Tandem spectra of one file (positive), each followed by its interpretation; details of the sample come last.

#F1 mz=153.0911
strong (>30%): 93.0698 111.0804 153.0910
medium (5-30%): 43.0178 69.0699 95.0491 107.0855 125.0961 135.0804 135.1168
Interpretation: The ion is C9H13O2+. It comes off at 9.5 min.
Peak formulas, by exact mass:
  153.0910: C9H13O2+ (precursor)
  135.0804: C9H11O+
  125.0961: C8H13O+
  111.0804: C7H11O+
  107.0855: C8H11+
  95.0491: C6H7O+
  93.0698: C7H9+
  69.0699: C5H9+
  43.0178: C2H3O+

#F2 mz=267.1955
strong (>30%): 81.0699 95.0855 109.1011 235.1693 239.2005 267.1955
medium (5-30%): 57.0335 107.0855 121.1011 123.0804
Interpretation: The ion is C16H27O3+. It comes off at 9.5 min.
Peak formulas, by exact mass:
  267.1955: C16H27O3+ (precursor)
  239.2005: C15H27O2+
  235.1693: C15H23O2+
  109.1011: C8H13+
  107.0855: C8H11+
  95.0855: C7H11+
  81.0699: C6H9+
  57.0335: C3H5O+

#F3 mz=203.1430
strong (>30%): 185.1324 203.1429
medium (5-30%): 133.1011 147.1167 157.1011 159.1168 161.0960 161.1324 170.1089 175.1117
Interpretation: The ion is C14H19O+. It comes off at 9.5 min.
Peak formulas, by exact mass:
  203.1429: C14H19O+ (precursor)
  185.1324: C14H17+
  175.1117: C12H15O+
  170.1089: C13H14+•
  161.1324: C12H17+
  161.0960: C11H13O+
  159.1168: C12H15+
  157.1011: C12H13+
  147.1167: C11H15+
  133.1011: C10H13+

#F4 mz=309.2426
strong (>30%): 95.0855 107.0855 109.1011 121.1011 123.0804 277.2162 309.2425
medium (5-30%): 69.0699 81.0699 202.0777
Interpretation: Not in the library, but it fragments like FA 18:3;O offset by +14.0157 = +CH2. So [M+H]+ of C19H32O3. Treat the relationship as a lead only. It comes off at 9.5 min.
Peak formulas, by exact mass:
  309.2425: C19H33O3+ (precursor)
  277.2162: C18H29O2+
  109.1011: C8H13+
  107.0855: C8H11+
  95.0855: C7H11+
  81.0699: C6H9+
  69.0699: C5H9+

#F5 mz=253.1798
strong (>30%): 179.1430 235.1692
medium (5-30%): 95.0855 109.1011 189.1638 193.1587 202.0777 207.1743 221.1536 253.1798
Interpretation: C15H25O3+; most likely C15H24O3 as [M+H]+. No structure assigned. It comes off at 9.5 min.
Peak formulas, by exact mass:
  253.1798: C15H25O3+ (precursor)
  235.1692: C15H23O2+
  221.1536: C14H21O2+
  207.1743: C14H23O+
  193.1587: C13H21O+
  189.1638: C14H21+
  179.1430: C12H19O+
  109.1011: C8H13+
  95.0855: C7H11+

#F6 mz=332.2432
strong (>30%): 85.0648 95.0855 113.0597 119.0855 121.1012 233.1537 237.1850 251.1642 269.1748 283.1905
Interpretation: The ion is C17H34NO5+. It comes off at 9.6 min.
Peak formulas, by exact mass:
  283.1905: C16H27O4+
  269.1748: C15H25O4+
  251.1642: C15H23O3+
  237.1850: C15H25O2+
  233.1537: C15H21O2+
  119.0855: C9H11+
  113.0597: C6H9O2+
  95.0855: C7H11+
  85.0648: C5H9O+

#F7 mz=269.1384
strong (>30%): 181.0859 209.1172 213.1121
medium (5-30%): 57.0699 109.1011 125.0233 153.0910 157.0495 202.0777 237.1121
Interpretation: C14H21O5+; most likely C14H20O5 as [M+H]+. No structure assigned. It comes off at 9.6 min.
Peak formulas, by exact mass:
  237.1121: C13H17O4+
  213.1121: C11H17O4+
  209.1172: C12H17O3+
  181.0859: C10H13O3+
  157.0495: C7H9O4+
  153.0910: C9H13O2+
  125.0233: C6H5O3+
  109.1011: C8H13+
  57.0699: C4H9+

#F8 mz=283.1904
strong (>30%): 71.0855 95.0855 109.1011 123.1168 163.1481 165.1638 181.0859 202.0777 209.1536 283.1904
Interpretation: The ion is C16H27O4+. It comes off at 9.6 min.
Peak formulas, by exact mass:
  283.1904: C16H27O4+ (precursor)
  209.1536: C13H21O2+
  181.0859: C10H13O3+
  165.1638: C12H21+
  163.1481: C12H19+
  123.1168: C9H15+
  109.1011: C8H13+
  95.0855: C7H11+
  71.0855: C5H11+

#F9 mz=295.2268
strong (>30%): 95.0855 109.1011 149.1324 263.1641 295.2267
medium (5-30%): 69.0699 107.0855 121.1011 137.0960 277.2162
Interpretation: The ion is C18H31O3+. It comes off at 9.6 min.
Peak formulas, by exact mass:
  295.2267: C18H31O3+ (precursor)
  277.2162: C18H29O2+
  149.1324: C11H17+
  137.0960: C9H13O+
  109.1011: C8H13+
  107.0855: C8H11+
  95.0855: C7H11+
  69.0699: C5H9+

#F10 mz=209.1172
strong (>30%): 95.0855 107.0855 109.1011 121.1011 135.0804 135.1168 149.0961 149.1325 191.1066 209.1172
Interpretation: The ion is C12H17O3+. It comes off at 9.6 min.
Peak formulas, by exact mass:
  209.1172: C12H17O3+ (precursor)
  191.1066: C12H15O2+
  149.0961: C10H13O+
  135.1168: C10H15+
  135.0804: C9H11O+
  109.1011: C8H13+
  107.0855: C8H11+
  95.0855: C7H11+

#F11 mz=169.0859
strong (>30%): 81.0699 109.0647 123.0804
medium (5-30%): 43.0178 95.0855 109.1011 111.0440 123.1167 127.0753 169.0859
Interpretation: The ion is C9H13O3+. It comes off at 9.6 min.
Peak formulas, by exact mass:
  169.0859: C9H13O3+ (precursor)
  127.0753: C7H11O2+
  111.0440: C6H7O2+
  109.0647: C7H9O+
  95.0855: C7H11+
  81.0699: C6H9+
  43.0178: C2H3O+

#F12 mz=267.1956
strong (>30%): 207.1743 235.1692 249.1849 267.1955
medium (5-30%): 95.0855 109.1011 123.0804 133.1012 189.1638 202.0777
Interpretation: Level 3: related to the [M+H]+ ion of Methyl jasmonate, CCC=CCC1C(=O)CCC1CC(=O)OC, with +C3H6 (+42.0470 Da). So [M+H]+ of C16H26O3. The formula is firmer than the structure. It comes off at 9.6 min.
Peak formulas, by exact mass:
  267.1955: C16H27O3+ (precursor)
  249.1849: C16H25O2+
  235.1692: C15H23O2+
  207.1743: C14H23O+
  189.1638: C14H21+
  133.1012: C10H13+
  109.1011: C8H13+
  95.0855: C7H11+

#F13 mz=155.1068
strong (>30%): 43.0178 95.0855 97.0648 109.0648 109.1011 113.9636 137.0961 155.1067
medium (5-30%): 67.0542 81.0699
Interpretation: The ion is C9H15O2+. It comes off at 9.6 min.
Peak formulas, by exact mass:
  155.1067: C9H15O2+ (precursor)
  137.0961: C9H13O+
  109.1011: C8H13+
  109.0648: C7H9O+
  97.0648: C6H9O+
  95.0855: C7H11+
  81.0699: C6H9+
  67.0542: C5H7+
  43.0178: C2H3O+

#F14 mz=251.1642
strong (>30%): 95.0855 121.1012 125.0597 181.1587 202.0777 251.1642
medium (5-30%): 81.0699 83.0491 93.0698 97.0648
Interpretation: The ion is C15H23O3+. It comes off at 9.7 min.
Peak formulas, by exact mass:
  251.1642: C15H23O3+ (precursor)
  181.1587: C12H21O+
  125.0597: C7H9O2+
  97.0648: C6H9O+
  95.0855: C7H11+
  93.0698: C7H9+
  83.0491: C5H7O+
  81.0699: C6H9+

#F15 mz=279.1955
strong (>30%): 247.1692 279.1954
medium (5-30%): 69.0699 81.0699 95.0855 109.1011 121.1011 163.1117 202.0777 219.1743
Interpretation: The ion is C17H27O3+. It comes off at 9.7 min.
Peak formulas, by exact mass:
  279.1954: C17H27O3+ (precursor)
  247.1692: C16H23O2+
  219.1743: C15H23O+
  163.1117: C11H15O+
  109.1011: C8H13+
  95.0855: C7H11+
  81.0699: C6H9+
  69.0699: C5H9+

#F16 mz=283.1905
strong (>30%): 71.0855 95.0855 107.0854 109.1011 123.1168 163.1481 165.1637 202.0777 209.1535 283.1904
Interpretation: The ion is C16H27O4+. It comes off at 9.7 min.
Peak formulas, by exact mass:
  283.1904: C16H27O4+ (precursor)
  209.1535: C13H21O2+
  165.1637: C12H21+
  163.1481: C12H19+
  123.1168: C9H15+
  109.1011: C8H13+
  107.0854: C8H11+
  95.0855: C7H11+
  71.0855: C5H11+

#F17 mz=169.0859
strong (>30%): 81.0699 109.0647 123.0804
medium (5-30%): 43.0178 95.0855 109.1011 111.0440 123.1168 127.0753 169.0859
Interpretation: The ion is C9H13O3+. It comes off at 9.7 min.
Peak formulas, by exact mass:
  169.0859: C9H13O3+ (precursor)
  127.0753: C7H11O2+
  111.0440: C6H7O2+
  109.0647: C7H9O+
  95.0855: C7H11+
  81.0699: C6H9+
  43.0178: C2H3O+

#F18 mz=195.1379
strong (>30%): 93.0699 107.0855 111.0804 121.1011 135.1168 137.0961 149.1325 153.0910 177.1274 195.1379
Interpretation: The ion is C12H19O2+. It comes off at 9.7 min.
Peak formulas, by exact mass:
  195.1379: C12H19O2+ (precursor)
  177.1274: C12H17O+
  153.0910: C9H13O2+
  149.1325: C11H17+
  137.0961: C9H13O+
  135.1168: C10H15+
  111.0804: C7H11O+
  107.0855: C8H11+
  93.0699: C7H9+

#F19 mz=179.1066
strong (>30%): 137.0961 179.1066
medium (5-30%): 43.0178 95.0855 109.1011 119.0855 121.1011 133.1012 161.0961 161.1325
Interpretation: The ion is C11H15O2+. Likely class: Organooxygen compounds. It comes off at 9.7 min.
Peak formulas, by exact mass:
  179.1066: C11H15O2+ (precursor)
  161.0961: C11H13O+
  137.0961: C9H13O+
  133.1012: C10H13+
  119.0855: C9H11+
  109.1011: C8H13+
  95.0855: C7H11+
  43.0178: C2H3O+

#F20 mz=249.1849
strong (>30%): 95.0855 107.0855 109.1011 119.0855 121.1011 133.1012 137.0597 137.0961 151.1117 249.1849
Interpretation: The ion is C16H25O2+. Possibly formed in the source. It comes off at 9.7 min.
Peak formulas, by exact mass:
  249.1849: C16H25O2+ (precursor)
  151.1117: C10H15O+
  137.0961: C9H13O+
  137.0597: C8H9O2+
  133.1012: C10H13+
  119.0855: C9H11+
  109.1011: C8H13+
  107.0855: C8H11+
  95.0855: C7H11+

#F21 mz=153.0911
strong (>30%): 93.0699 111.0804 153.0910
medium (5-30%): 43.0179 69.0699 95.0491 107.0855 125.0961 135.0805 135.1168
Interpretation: The ion is C9H13O2+. It comes off at 9.7 min.
Peak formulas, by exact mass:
  153.0910: C9H13O2+ (precursor)
  135.0805: C9H11O+
  125.0961: C8H13O+
  111.0804: C7H11O+
  107.0855: C8H11+
  95.0491: C6H7O+
  93.0699: C7H9+
  69.0699: C5H9+
  43.0179: C2H3O+

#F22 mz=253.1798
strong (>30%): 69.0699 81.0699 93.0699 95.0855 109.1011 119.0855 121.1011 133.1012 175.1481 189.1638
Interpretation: The ion is C15H25O3+. It comes off at 9.8 min.
Peak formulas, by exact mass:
  189.1638: C14H21+
  175.1481: C13H19+
  133.1012: C10H13+
  119.0855: C9H11+
  109.1011: C8H13+
  95.0855: C7H11+
  93.0699: C7H9+
  81.0699: C6H9+
  69.0699: C5H9+

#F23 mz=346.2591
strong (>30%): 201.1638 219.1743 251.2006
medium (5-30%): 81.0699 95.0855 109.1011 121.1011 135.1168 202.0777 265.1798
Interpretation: The ion is C18H36NO5+. It comes off at 9.8 min.
Peak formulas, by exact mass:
  265.1798: C16H25O3+
  251.2006: C16H27O2+
  219.1743: C15H23O+
  201.1638: C15H21+
  135.1168: C10H15+
  109.1011: C8H13+
  95.0855: C7H11+
  81.0699: C6H9+

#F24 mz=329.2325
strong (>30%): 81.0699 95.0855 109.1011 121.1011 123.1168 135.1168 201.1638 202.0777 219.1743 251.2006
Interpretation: C18H33O5+; most likely C18H32O5 as [M+H]+. No structure assigned. It comes off at 9.8 min.
Peak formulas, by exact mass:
  251.2006: C16H27O2+
  219.1743: C15H23O+
  201.1638: C15H21+
  135.1168: C10H15+
  123.1168: C9H15+
  109.1011: C8H13+
  95.0855: C7H11+
  81.0699: C6H9+

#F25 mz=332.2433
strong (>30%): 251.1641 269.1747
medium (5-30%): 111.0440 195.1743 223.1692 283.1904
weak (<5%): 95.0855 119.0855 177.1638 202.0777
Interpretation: C17H34NO5+; most likely C17H30O5 as [M+NH4]+. No structure assigned. It comes off at 9.8 min.
Peak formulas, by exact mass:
  283.1904: C16H27O4+
  269.1747: C15H25O4+
  251.1641: C15H23O3+
  223.1692: C14H23O2+
  195.1743: C13H23O+
  177.1638: C13H21+
  111.0440: C6H7O2+
  95.0855: C7H11+

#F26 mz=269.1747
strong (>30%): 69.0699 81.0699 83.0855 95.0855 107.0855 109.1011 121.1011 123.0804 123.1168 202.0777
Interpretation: The ion is C15H25O4+. Possibly an in-source product of F25. It comes off at 9.8 min.
Peak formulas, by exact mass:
  123.1168: C9H15+
  109.1011: C8H13+
  107.0855: C8H11+
  95.0855: C7H11+
  83.0855: C6H11+
  81.0699: C6H9+
  69.0699: C5H9+

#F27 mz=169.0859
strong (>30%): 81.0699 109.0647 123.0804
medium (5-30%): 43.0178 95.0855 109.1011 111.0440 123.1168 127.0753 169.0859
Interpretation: C9H13O3+; most likely C9H12O3 as [M+H]+. No structure assigned. It comes off at 9.9 min.
Peak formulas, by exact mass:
  169.0859: C9H13O3+ (precursor)
  127.0753: C7H11O2+
  111.0440: C6H7O2+
  109.0647: C7H9O+
  95.0855: C7H11+
  81.0699: C6H9+
  43.0178: C2H3O+
Ranked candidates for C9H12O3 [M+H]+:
  3-methyl-2-(3-oxobutyl)-2H-furan-5-one, CC(=O)CCC1OC(=O)C=C1C: 0.27
  3,5-dimethyl-5-(2-oxopropyl)furan-2-one, CC(=O)CC1(C)C=C(C)C(=O)O1: 0.14
  CC(=O)CCC1=C(C)COC1=O (in silico): 0.05
  none of these: 0.54

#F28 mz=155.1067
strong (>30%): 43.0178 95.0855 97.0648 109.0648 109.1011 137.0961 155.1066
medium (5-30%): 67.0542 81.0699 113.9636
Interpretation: C9H15O2+; most likely C9H14O2 as [M+H]+. No structure assigned. It comes off at 9.9 min.
Peak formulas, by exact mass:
  155.1066: C9H15O2+ (precursor)
  137.0961: C9H13O+
  109.1011: C8H13+
  109.0648: C7H9O+
  97.0648: C6H9O+
  95.0855: C7H11+
  81.0699: C6H9+
  67.0542: C5H7+
  43.0178: C2H3O+

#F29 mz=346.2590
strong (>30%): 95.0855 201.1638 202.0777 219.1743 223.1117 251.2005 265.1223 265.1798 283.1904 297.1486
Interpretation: C18H36NO5+; most likely C18H32O5 as [M+NH4]+. No structure assigned. It comes off at 9.9 min.
Peak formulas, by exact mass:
  283.1904: C16H27O4+
  265.1798: C16H25O3+
  251.2005: C16H27O2+
  219.1743: C15H23O+
  201.1638: C15H21+
  95.0855: C7H11+

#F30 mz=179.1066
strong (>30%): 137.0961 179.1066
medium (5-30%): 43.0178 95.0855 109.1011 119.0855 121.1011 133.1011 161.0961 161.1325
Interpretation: The ion is C11H15O2+. Likely class: Organooxygen compounds. It comes off at 9.9 min.
Peak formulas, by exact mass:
  179.1066: C11H15O2+ (precursor)
  161.0961: C11H13O+
  137.0961: C9H13O+
  133.1011: C10H13+
  119.0855: C9H11+
  109.1011: C8H13+
  95.0855: C7H11+
  43.0178: C2H3O+

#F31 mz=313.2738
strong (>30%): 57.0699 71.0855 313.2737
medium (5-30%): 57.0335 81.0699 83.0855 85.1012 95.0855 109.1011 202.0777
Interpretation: The ion is C19H37O3+. Likely class: Glycerolipids. It comes off at 9.9 min.
Peak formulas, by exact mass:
  313.2737: C19H37O3+ (precursor)
  109.1011: C8H13+
  95.0855: C7H11+
  85.1012: C6H13+
  83.0855: C6H11+
  81.0699: C6H9+
  71.0855: C5H11+
  57.0699: C4H9+
  57.0335: C3H5O+

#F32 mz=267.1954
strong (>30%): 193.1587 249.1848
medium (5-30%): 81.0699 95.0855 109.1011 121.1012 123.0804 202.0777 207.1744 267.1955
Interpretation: The ion is C16H27O3+. It comes off at 9.9 min.
Peak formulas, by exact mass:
  267.1955: C16H27O3+ (precursor)
  249.1848: C16H25O2+
  207.1744: C14H23O+
  193.1587: C13H21O+
  109.1011: C8H13+
  95.0855: C7H11+
  81.0699: C6H9+
Ranked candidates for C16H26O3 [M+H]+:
  COC(=O)C=C(C)CCC=C(C)CCC1OC1(C)C: 0.08
  none of these: 0.92

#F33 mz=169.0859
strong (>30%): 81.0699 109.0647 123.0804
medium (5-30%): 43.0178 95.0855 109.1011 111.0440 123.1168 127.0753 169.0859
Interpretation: C9H13O3+; most likely C9H12O3 as [M+H]+. No structure assigned. It comes off at 10.0 min.
Peak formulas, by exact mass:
  169.0859: C9H13O3+ (precursor)
  127.0753: C7H11O2+
  111.0440: C6H7O2+
  109.0647: C7H9O+
  95.0855: C7H11+
  81.0699: C6H9+
  43.0178: C2H3O+
Ranked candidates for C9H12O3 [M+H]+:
  3-methyl-2-(3-oxobutyl)-2H-furan-5-one, CC(=O)CCC1OC(=O)C=C1C: 0.27
  3,5-dimethyl-5-(2-oxopropyl)furan-2-one, CC(=O)CC1(C)C=C(C)C(=O)O1: 0.14
  CC(=O)CCC1=C(C)COC1=O (in silico): 0.05
  none of these: 0.54

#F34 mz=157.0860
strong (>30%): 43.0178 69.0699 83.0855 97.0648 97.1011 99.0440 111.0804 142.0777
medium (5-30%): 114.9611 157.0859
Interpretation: The ion is C8H13O3+. It comes off at 10.0 min.
Peak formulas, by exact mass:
  157.0859: C8H13O3+ (precursor)
  111.0804: C7H11O+
  99.0440: C5H7O2+
  97.0648: C6H9O+
  83.0855: C6H11+
  69.0699: C5H9+
  43.0178: C2H3O+

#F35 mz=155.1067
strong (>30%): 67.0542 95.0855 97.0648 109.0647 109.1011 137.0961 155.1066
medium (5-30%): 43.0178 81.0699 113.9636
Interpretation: The ion is C9H15O2+. It comes off at 10.0 min.
Peak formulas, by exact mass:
  155.1066: C9H15O2+ (precursor)
  137.0961: C9H13O+
  109.1011: C8H13+
  109.0647: C7H9O+
  97.0648: C6H9O+
  95.0855: C7H11+
  81.0699: C6H9+
  67.0542: C5H7+
  43.0178: C2H3O+

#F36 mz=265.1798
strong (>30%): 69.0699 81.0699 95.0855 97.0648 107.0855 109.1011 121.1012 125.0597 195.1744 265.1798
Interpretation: Level 3: related to the [M+H]+ ion of 4,4a-Dimethyl-6-prop-1-en-2-yl-1,3,4,5,6,7-hexahydronaphthalen-2-one, C=C(C)C1CC=C2CC(=O)CC(C)C2(C)C1, with +CH2O2 (+46.0055 Da). So [M+H]+ of C16H24O3. The formula is firmer than the structure. It comes off at 10.0 min.
Peak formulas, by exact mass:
  265.1798: C16H25O3+ (precursor)
  125.0597: C7H9O2+
  109.1011: C8H13+
  107.0855: C8H11+
  97.0648: C6H9O+
  95.0855: C7H11+
  81.0699: C6H9+
  69.0699: C5H9+

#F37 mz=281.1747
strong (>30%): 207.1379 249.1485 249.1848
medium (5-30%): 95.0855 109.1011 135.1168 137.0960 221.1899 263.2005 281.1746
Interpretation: C16H25O4+; most likely C16H24O4 as [M+H]+. No structure assigned. It comes off at 10.0 min.
Peak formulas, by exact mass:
  281.1746: C16H25O4+ (precursor)
  249.1485: C15H21O3+
  207.1379: C13H19O2+
  137.0960: C9H13O+
  135.1168: C10H15+
  109.1011: C8H13+
  95.0855: C7H11+

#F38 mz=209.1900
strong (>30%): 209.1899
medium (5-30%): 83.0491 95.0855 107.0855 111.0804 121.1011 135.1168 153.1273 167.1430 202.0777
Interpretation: The ion is C14H25O+. It comes off at 10.0 min.
Peak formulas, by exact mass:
  209.1899: C14H25O+ (precursor)
  167.1430: C11H19O+
  153.1273: C10H17O+
  135.1168: C10H15+
  111.0804: C7H11O+
  107.0855: C8H11+
  95.0855: C7H11+
  83.0491: C5H7O+

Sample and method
Source given for the study: environmental samples
Study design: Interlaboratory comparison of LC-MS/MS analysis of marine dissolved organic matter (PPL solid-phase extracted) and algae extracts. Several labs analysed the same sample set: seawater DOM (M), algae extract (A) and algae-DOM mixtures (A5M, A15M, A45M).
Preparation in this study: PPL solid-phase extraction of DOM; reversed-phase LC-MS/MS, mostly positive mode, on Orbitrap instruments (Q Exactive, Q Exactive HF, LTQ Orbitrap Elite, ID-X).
Sample metadata: method: laboratory 19; material: algae extract 15% in marine DOM; extract: PPL solid-phase extraction
Dataset: DOM LC-MS/MS Interlab Comparison 2020 COMPILED Dataset
Tags: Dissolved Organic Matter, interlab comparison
